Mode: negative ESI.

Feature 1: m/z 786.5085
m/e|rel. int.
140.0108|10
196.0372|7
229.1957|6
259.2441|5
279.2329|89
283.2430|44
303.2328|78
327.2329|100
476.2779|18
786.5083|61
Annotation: phosphatidylethanolamine; PE 40:8; C45H74NO8P; [M-H]-. Retention time: 7.9 min. Collision energy 25.
Annotated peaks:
- m/z 140.0108 C2H7NO4P-
- m/z 196.0372 C5H11NO5P-
- m/z 229.1957 C17H25-
- m/z 279.2329 C18H31O2-
- m/z 283.2430 C21H31-
- m/z 303.2328 C20H31O2-
- m/z 327.2329 C22H31O2-
- m/z 476.2779 C23H43NO7P-
- m/z 786.5083 C45H73NO8P- precursor

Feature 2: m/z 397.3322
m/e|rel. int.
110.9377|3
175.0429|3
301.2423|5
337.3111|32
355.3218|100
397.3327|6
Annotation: Ion formula C24H45O4-; adduct and structure open. Class: Fatty Acyls. Retention time: 7.6 min. Collision energy 25.
Annotated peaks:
- m/z 337.3111 C22H41O2-
- m/z 355.3218 C22H43O3-
- m/z 397.3327 C24H45O4- precursor

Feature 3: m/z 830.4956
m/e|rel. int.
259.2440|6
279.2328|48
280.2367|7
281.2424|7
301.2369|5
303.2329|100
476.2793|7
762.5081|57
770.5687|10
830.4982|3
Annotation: [M+Na-2H]- of PS 38:5, C44H76NO10P. This ion alone may not settle the call. Retention time: 8.2 min. Collision energy 25.
Annotated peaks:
- m/z 279.2328 C18H31O2-
- m/z 303.2329 C20H31O2-
- m/z 762.5081 C43H73NO8P-
- m/z 830.4982 C44H74NNaO10P- precursor

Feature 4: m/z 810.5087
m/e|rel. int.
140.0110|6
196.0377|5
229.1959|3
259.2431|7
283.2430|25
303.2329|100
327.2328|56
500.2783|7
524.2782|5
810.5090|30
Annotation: Level 3: PE 20:4_22:6 | C47H74NO8P | [M-H]-. Retention time: 7.6 min. Collision energy 25.
Annotated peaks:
- m/z 140.0110 C2H7NO4P-
- m/z 196.0377 C5H11NO5P-
- m/z 259.2431 C19H31-
- m/z 283.2430 C21H31-
- m/z 303.2329 C20H31O2-
- m/z 327.2328 C22H31O2-
- m/z 500.2783 C25H43NO7P-
- m/z 524.2782 C27H43NO7P-
- m/z 810.5090 C47H73NO8P- precursor

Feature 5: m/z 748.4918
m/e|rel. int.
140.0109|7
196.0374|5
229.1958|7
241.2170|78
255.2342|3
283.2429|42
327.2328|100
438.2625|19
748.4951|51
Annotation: Lipid: PE 15:0_22:6 (C42H72NO8P, [M-H]-). Double-bond positions are not determined. Retention time: 8.0 min. Collision energy 25.
Annotated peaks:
- m/z 140.0109 C2H7NO4P-
- m/z 196.0374 C5H11NO5P-
- m/z 229.1958 C17H25-
- m/z 241.2170 C15H29O2-
- m/z 283.2429 C21H31-
- m/z 327.2328 C22H31O2-
- m/z 438.2625 C20H41NO7P-
- m/z 748.4951 C42H71NO8P- precursor

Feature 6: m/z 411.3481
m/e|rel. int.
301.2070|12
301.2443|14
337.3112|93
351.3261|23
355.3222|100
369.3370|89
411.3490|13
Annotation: Ion formula C25H47O4-; adduct and structure open. Class: Fatty Acyls. Retention time: 8.3 min. Collision energy 25.
Annotated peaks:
- m/z 337.3112 C22H41O2-
- m/z 351.3261 C23H43O2-
- m/z 355.3222 C22H43O3-
- m/z 369.3370 C23H45O3-
- m/z 411.3490 C25H47O4- precursor

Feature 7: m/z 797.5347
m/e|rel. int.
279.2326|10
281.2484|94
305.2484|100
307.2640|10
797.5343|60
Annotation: phosphatidylglycerol (or its isomer BMP); PG 18:1_20:3; C44H79O10P; [M-H]-. Retention time: 7.6 min. Collision energy 25.
Annotated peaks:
- m/z 279.2326 C18H31O2-
- m/z 281.2484 C18H33O2-
- m/z 305.2484 C20H33O2-
- m/z 307.2640 C20H35O2-
- m/z 797.5343 C44H78O10P- precursor

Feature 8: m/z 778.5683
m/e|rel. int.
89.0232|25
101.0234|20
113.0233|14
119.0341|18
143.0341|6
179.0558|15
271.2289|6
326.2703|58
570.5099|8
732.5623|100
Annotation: Ion formula C41H80NO12-; adduct and structure open. Retention time: 8.0 min. Collision energy 25.
Annotated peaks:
- m/z 101.0234 C4H5O3-
- m/z 119.0341 C4H7O4-
- m/z 143.0341 C6H7O4-
- m/z 179.0558 C6H11O6-
- m/z 326.2703 C19H36NO3-
- m/z 570.5099 C34H68NO5-
- m/z 732.5623 C40H78NO10-

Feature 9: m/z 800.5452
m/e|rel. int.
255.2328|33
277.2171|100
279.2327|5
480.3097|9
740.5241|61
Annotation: Fragments are those of a phosphatidylcholine. Mass fits PC 16:0_18:3, C42H78NO8P, as [M+HCOO]-. Retention time: 8.2 min. Collision energy 25.
Annotated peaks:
- m/z 255.2328 C16H31O2-
- m/z 277.2171 C18H29O2-
- m/z 279.2327 C18H31O2-
- m/z 480.3097 C23H47NO7P-
- m/z 740.5241 C41H75NO8P-

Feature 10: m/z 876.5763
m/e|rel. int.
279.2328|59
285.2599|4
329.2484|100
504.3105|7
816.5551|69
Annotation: phosphatidylcholine; PC 18:2_22:5; C48H82NO8P; [M+HCOO]-. Retention time: 7.9 min. Collision energy 25.
Annotated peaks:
- m/z 279.2328 C18H31O2-
- m/z 329.2484 C22H33O2-
- m/z 504.3105 C25H47NO7P-
- m/z 816.5551 C47H79NO8P-

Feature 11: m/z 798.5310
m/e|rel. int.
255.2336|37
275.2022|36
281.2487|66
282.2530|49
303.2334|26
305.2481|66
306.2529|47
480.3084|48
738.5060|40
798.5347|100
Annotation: [M+HCOO]- of PC 16:0_18:4, C42H76NO8P (rule-based lipid annotation). Chain lengths come from the fragments; sn-positions and double-bond positions are open. Retention time: 7.9 min. Collision energy 25.
Annotated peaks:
- m/z 255.2336 C16H31O2-
- m/z 275.2022 C18H27O2-
- m/z 281.2487 C18H33O2-
- m/z 303.2334 C20H31O2-
- m/z 305.2481 C20H33O2-
- m/z 480.3084 C23H47NO7P-
- m/z 738.5060 C41H73NO8P-
- m/z 798.5347 C43H77NO10P- precursor

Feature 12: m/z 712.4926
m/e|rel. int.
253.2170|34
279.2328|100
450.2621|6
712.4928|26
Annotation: phosphatidylethanolamine; PE 16:1_18:2; C39H72NO8P; [M-H]-. Chain lengths come from the fragments; sn-positions and double-bond positions are open. Retention time: 8.1 min. Collision energy 25.
Annotated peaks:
- m/z 253.2170 C16H29O2-
- m/z 279.2328 C18H31O2-
- m/z 450.2621 C21H41NO7P-
- m/z 712.4928 C39H71NO8P- precursor

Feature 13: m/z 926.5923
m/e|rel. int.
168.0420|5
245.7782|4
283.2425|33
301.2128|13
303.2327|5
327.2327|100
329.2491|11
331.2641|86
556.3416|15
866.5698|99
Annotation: phosphatidylcholine; PC 22:4_22:6; C52H84NO8P; [M+HCOO]-. Retention time: 8.1 min. Collision energy 25.
Annotated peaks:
- m/z 283.2425 C21H31-
- m/z 303.2327 C20H31O2-
- m/z 327.2327 C22H31O2-
- m/z 329.2491 C22H33O2-
- m/z 331.2641 C22H35O2-
- m/z 866.5698 C51H81NO8P-

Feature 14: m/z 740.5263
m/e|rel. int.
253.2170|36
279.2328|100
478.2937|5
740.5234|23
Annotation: Ion C41H75NO8P-, likely [M-H]- of C41H76NO8P; structure open. Retention time: 7.8 min. Collision energy 25.
Annotated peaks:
- m/z 253.2170 C16H29O2-
- m/z 279.2328 C18H31O2-
- m/z 478.2937 C23H45NO7P-
- m/z 740.5234 C41H75NO8P- precursor

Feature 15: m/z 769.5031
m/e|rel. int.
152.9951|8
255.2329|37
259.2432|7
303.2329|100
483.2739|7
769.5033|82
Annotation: phosphatidylglycerol (or its isomer BMP); PG 16:0_20:4; C42H75O10P; [M-H]-. Retention time: 7.8 min. Collision energy 25.
Annotated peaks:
- m/z 152.9951 C3H6O5P-
- m/z 255.2329 C16H31O2-
- m/z 259.2432 C19H31-
- m/z 303.2329 C20H31O2-
- m/z 769.5033 C42H74O10P- precursor

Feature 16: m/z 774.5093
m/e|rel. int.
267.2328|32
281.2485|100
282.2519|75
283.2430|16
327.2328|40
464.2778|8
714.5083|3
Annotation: Ion C44H73NO8P-, likely [M-H]- of C44H74NO8P; structure open. Class: Glycerophospholipids. Retention time: 8.2 min. Collision energy 25.
Annotated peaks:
- m/z 267.2328 C17H31O2-
- m/z 281.2485 C18H33O2-
- m/z 283.2430 C21H31-
- m/z 327.2328 C22H31O2-
- m/z 464.2778 C22H43NO7P-

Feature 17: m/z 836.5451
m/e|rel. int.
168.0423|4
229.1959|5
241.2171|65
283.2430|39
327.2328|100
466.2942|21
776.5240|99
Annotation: Head-group and chain ions give phosphatidylcholine: PC 15:0_22:6, C45H78NO8P, [M+HCOO]-. Retention time: 7.7 min. Collision energy 25.
Annotated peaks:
- m/z 168.0423 C4H11NO4P-
- m/z 229.1959 C17H25-
- m/z 241.2171 C15H29O2-
- m/z 283.2430 C21H31-
- m/z 327.2328 C22H31O2-
- m/z 466.2942 C22H45NO7P-
- m/z 776.5240 C44H75NO8P-

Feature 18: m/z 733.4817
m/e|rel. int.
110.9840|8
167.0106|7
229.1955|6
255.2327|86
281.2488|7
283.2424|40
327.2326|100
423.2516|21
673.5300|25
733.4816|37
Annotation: CCC=CCC=CCC=CCC=CCC=CCC=CCCC(=O)OC(COC(=O)CCCCCCCCCCCCCCC)COP(=O)(O)OC or a close isomer (C42H71O8P, [M-H]-). Class: Glycerophospholipids. Retention time: 8.1 min. Collision energy 25.
Annotated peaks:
- m/z 167.0106 C4H8O5P-
- m/z 229.1955 C17H25-
- m/z 255.2327 C16H31O2-
- m/z 281.2488 C18H33O2-
- m/z 283.2424 C21H31-
- m/z 327.2326 C22H31O2-
- m/z 423.2516 C20H40O7P-
- m/z 733.4816 C42H70O8P- precursor
Chance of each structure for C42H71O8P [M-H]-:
- CCC=CCC=CCC=CCC=CCC=CCC=CCCC(=O)OC(COC(=O)CCCCCCCCCCCCCCC)COP(=O)(O)OC: 0.15
- CCC=CCC=CCC=CCC=CCC=CCC=CCCC(=O)OC(COC(=O)CCCCCCCCCCCCCC)COP(=O)(O)OCC: 0.07
- CCC=CCC=CCC=CCC=CCC=CCC=CCCC(=O)OCC(COP(=O)(O)OC)OC(=O)CCCCCCCCCCCCCCC (in silico): 0.04
- CCC=CCC=CCC=CCC=CCC=CCCCC(=O)OC(COC(=O)CCCCCCCC=CCCCCCCCC)COP(=O)(O)OC: 0.03
- not listed: 0.71

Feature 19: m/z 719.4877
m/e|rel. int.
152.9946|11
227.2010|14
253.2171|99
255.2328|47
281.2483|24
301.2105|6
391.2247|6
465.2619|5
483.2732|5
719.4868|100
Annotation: PG 16:0_16:1, C38H73O10P, [M-H]-; phosphatidylglycerol (or its isomer BMP) by its class-specific fragments. Retention time: 7.7 min. Collision energy 25.
Annotated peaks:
- m/z 227.2010 C14H27O2-
- m/z 253.2171 C16H29O2-
- m/z 255.2328 C16H31O2-
- m/z 281.2483 C18H33O2-
- m/z 391.2247 C19H36O6P-
- m/z 465.2619 C22H42O8P-
- m/z 483.2732 C22H44O9P-
- m/z 719.4868 C38H72O10P- precursor

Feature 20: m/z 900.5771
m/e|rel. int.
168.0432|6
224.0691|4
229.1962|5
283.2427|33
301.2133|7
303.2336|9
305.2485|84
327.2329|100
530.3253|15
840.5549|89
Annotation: [M+HCOO]- of PC 20:3_22:6, C50H82NO8P (rule-based lipid annotation). Retention time: 7.8 min. Collision energy 25.
Annotated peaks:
- m/z 168.0432 C4H11NO4P-
- m/z 224.0691 C7H15NO5P-
- m/z 229.1962 C17H25-
- m/z 283.2427 C21H31-
- m/z 303.2336 C20H31O2-
- m/z 305.2485 C20H33O2-
- m/z 327.2329 C22H31O2-
- m/z 530.3253 C27H49NO7P-
- m/z 840.5549 C49H79NO8P-

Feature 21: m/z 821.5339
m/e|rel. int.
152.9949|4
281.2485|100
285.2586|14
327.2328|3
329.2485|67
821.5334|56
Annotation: [M-H]- of PG 18:1_22:5, C46H79O10P (rule-based lipid annotation). Retention time: 7.6 min. Collision energy 25.
Annotated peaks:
- m/z 152.9949 C3H6O5P-
- m/z 281.2485 C18H33O2-
- m/z 285.2586 C21H33-
- m/z 329.2485 C22H33O2-
- m/z 821.5334 C46H78O10P- precursor

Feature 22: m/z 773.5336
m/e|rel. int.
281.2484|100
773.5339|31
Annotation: Ion C42H78O10P-, likely [M-H]- of C42H79O10P; structure open. Retention time: 8.1 min. Collision energy 25.
Annotated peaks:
- m/z 281.2484 C18H33O2-
- m/z 773.5339 C42H78O10P- precursor

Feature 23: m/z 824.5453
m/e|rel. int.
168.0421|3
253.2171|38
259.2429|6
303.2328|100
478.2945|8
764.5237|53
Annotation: Lipid: PC 16:1_20:4 (C44H78NO8P, [M+HCOO]-). Retention time: 7.6 min. Collision energy 25.
Annotated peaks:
- m/z 253.2171 C16H29O2-
- m/z 259.2429 C19H31-
- m/z 303.2328 C20H31O2-
- m/z 478.2945 C23H45NO7P-
- m/z 764.5237 C43H75NO8P-

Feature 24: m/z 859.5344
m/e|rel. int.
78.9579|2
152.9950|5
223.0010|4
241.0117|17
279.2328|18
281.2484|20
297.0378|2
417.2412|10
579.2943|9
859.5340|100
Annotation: Head-group and chain ions give phosphatidylinositol: PI 18:1_18:2, C45H81O13P, [M-H]-. Retention time: 7.7 min. Collision energy 25.
Annotated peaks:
- m/z 152.9950 C3H6O5P-
- m/z 223.0010 C6H8O7P-
- m/z 241.0117 C6H10O8P-
- m/z 279.2328 C18H31O2-
- m/z 281.2484 C18H33O2-
- m/z 297.0378 C9H14O9P-
- m/z 417.2412 C21H38O6P-
- m/z 579.2943 C27H48O11P-
- m/z 859.5340 C45H80O13P- precursor

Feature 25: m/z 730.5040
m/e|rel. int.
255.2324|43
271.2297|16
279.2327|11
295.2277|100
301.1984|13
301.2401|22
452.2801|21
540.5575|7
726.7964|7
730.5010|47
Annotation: [M-H]- of PE 34:2;O, C39H74NO9P. Retention time: 7.8 min. Collision energy 25.
Annotated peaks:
- m/z 255.2324 C16H31O2-
- m/z 271.2297 C19H29N-•
- m/z 279.2327 C18H31O2-
- m/z 295.2277 C18H31O3-
- m/z 301.2401 C20H31NO-•
- m/z 730.5010 C39H73NO9P- precursor

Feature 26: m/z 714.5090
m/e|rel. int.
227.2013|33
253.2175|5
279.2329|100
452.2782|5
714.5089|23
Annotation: Ion formula C39H73NO8P-; adduct and structure open. Class: Glycerophospholipids. Retention time: 7.6 min. Collision energy 25.
Annotated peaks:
- m/z 227.2013 C14H27O2-
- m/z 253.2175 C16H29O2-
- m/z 279.2329 C18H31O2-
- m/z 452.2782 C21H43NO7P-
- m/z 714.5089 C39H73NO8P- precursor

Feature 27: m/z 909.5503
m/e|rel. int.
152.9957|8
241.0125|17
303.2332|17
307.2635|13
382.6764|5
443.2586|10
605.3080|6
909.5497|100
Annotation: Lipid: PI 20:2_20:4 (C49H83O13P, [M-H]-). Chain lengths come from the fragments; sn-positions and double-bond positions are open. Retention time: 7.7 min. Collision energy 25.
Annotated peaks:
- m/z 152.9957 C3H6O5P-
- m/z 241.0125 C6H10O8P-
- m/z 303.2332 C20H31O2-
- m/z 307.2635 C20H35O2-
- m/z 443.2586 C30H35O3-
- m/z 605.3080 C29H50O11P-
- m/z 909.5497 C49H82O13P- precursor

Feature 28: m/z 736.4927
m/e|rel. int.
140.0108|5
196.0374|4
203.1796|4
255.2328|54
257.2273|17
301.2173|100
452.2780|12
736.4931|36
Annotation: Head-group and chain ions give phosphatidylethanolamine: PE 16:0_20:5, C41H72NO8P, [M-H]-. Retention time: 8.2 min. Collision energy 25.
Annotated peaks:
- m/z 140.0108 C2H7NO4P-
- m/z 255.2328 C16H31O2-
- m/z 257.2273 C19H29-
- m/z 301.2173 C20H29O2-
- m/z 452.2780 C21H43NO7P-
- m/z 736.4931 C41H71NO8P- precursor

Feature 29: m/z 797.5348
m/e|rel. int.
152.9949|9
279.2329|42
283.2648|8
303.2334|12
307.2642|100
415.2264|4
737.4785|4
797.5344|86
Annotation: Level 3: PG 18:2_20:2 | C44H79O10P | [M-H]-. Retention time: 8.2 min. Collision energy 25.
Annotated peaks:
- m/z 152.9949 C3H6O5P-
- m/z 279.2329 C18H31O2-
- m/z 283.2648 C18H35O2-
- m/z 303.2334 C20H31O2-
- m/z 307.2642 C20H35O2-
- m/z 797.5344 C44H78O10P- precursor

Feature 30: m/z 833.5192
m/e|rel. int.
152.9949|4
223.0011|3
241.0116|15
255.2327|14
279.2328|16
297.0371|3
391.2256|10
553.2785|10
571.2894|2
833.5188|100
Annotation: phosphatidylinositol; PI 16:0_18:2; C43H79O13P; [M-H]-. Retention time: 7.7 min. Collision energy 25.
Annotated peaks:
- m/z 152.9949 C3H6O5P-
- m/z 223.0011 C6H8O7P-
- m/z 241.0116 C6H10O8P-
- m/z 255.2327 C16H31O2-
- m/z 279.2328 C18H31O2-
- m/z 297.0371 C9H14O9P-
- m/z 391.2256 C19H36O6P-
- m/z 553.2785 C25H46O11P-
- m/z 571.2894 C25H48O12P-
- m/z 833.5188 C43H78O13P- precursor

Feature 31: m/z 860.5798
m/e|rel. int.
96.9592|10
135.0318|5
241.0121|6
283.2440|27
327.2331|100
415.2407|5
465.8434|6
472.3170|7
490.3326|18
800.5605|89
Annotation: [M+HCOO]- of PC O-40:8, C48H82NO7P. Retention time: 8.1 min. Collision energy 25.
Annotated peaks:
- m/z 241.0121 C6H10O8P-
- m/z 327.2331 C22H31O2-
- m/z 415.2407 C25H36O3P-
- m/z 490.3326 C32H44NO3-
- m/z 800.5605 C47H79NO7P-

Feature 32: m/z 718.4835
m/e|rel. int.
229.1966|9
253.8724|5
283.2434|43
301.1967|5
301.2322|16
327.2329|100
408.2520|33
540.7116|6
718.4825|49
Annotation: [M-H]- of PE O-36:7, C41H70NO7P. Retention time: 8.0 min. Collision energy 25.
Annotated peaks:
- m/z 229.1966 C17H25-
- m/z 283.2434 C21H31-
- m/z 301.1967 C23H25-
- m/z 327.2329 C22H31O2-
- m/z 408.2520 C19H39NO6P-
- m/z 718.4825 C41H69NO7P- precursor

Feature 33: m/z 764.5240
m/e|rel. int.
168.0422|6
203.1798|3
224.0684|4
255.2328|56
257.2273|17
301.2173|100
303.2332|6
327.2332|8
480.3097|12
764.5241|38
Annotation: Ion formula C43H75NO8P-; adduct and structure open. Class: Glycerophospholipids. Retention time: 7.8 min. Collision energy 25.
Annotated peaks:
- m/z 168.0422 C4H11NO4P-
- m/z 255.2328 C16H31O2-
- m/z 257.2273 C19H29-
- m/z 301.2173 C20H29O2-
- m/z 303.2332 C20H31O2-
- m/z 327.2332 C22H31O2-
- m/z 480.3097 C23H47NO7P-
- m/z 764.5241 C43H75NO8P- precursor

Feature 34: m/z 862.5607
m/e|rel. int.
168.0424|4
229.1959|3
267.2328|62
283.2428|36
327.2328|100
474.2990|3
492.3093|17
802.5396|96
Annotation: PC 17:1_22:6, C47H80NO8P, [M+HCOO]-; phosphatidylcholine by its class-specific fragments. Chain lengths come from the fragments; sn-positions and double-bond positions are open. Retention time: 7.9 min. Collision energy 25.
Annotated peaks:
- m/z 267.2328 C17H31O2-
- m/z 283.2428 C21H31-
- m/z 327.2328 C22H31O2-
- m/z 492.3093 C24H47NO7P-
- m/z 802.5396 C46H77NO8P-

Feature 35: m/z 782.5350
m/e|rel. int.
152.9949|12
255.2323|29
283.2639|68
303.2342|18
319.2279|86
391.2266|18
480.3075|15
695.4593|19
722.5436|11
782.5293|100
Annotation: Ion formula C43H77NO9P-; adduct and structure open. Class: Glycerophospholipids. Retention time: 7.6 min. Collision energy 25.
Annotated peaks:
- m/z 152.9949 C3H6O5P-
- m/z 255.2323 C16H31O2-
- m/z 283.2639 C18H35O2-
- m/z 319.2279 C20H31O3-
- m/z 391.2266 C26H31O3-
- m/z 782.5293 C43H77NO9P- precursor

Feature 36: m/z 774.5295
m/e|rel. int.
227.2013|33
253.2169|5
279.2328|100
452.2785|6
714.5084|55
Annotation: phosphatidylcholine; PC 14:0_18:2; C40H76NO8P; [M+HCOO]-. Chain lengths come from the fragments; sn-positions and double-bond positions are open. Retention time: 7.6 min. Collision energy 25.
Annotated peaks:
- m/z 227.2013 C14H27O2-
- m/z 253.2169 C16H29O2-
- m/z 279.2328 C18H31O2-
- m/z 452.2785 C21H43NO7P-
- m/z 714.5084 C39H73NO8P-

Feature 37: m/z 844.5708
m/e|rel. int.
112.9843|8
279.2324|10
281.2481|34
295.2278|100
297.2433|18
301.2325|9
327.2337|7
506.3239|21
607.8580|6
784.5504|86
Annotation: [M+HCOO]- of PC 36:3;O, C44H82NO9P. Retention time: 7.7 min. Collision energy 25.
Annotated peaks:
- m/z 279.2324 C18H31O2-
- m/z 281.2481 C18H33O2-
- m/z 295.2278 C18H31O3-
- m/z 297.2433 C18H33O3-
- m/z 506.3239 C25H49NO7P-
- m/z 784.5504 C43H79NO9P-

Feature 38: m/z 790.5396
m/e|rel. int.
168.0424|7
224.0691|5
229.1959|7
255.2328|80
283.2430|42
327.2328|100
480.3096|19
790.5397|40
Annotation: Ion formula C45H77NO8P-; adduct and structure open. Class: Glycerophospholipids. Retention time: 8.3 min. Collision energy 25.
Annotated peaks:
- m/z 168.0424 C4H11NO4P-
- m/z 224.0691 C7H15NO5P-
- m/z 229.1959 C17H25-
- m/z 255.2328 C16H31O2-
- m/z 283.2430 C21H31-
- m/z 327.2328 C22H31O2-
- m/z 480.3096 C23H47NO7P-
- m/z 790.5397 C45H77NO8P- precursor

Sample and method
Instrument: Thermo Q Exactive Plus Orbitrap
Preparation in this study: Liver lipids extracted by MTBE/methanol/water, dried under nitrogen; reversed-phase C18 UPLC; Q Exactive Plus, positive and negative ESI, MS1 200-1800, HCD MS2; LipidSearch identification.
Run type: pooled QC
Method: negative mode, reversed phase C18
Sample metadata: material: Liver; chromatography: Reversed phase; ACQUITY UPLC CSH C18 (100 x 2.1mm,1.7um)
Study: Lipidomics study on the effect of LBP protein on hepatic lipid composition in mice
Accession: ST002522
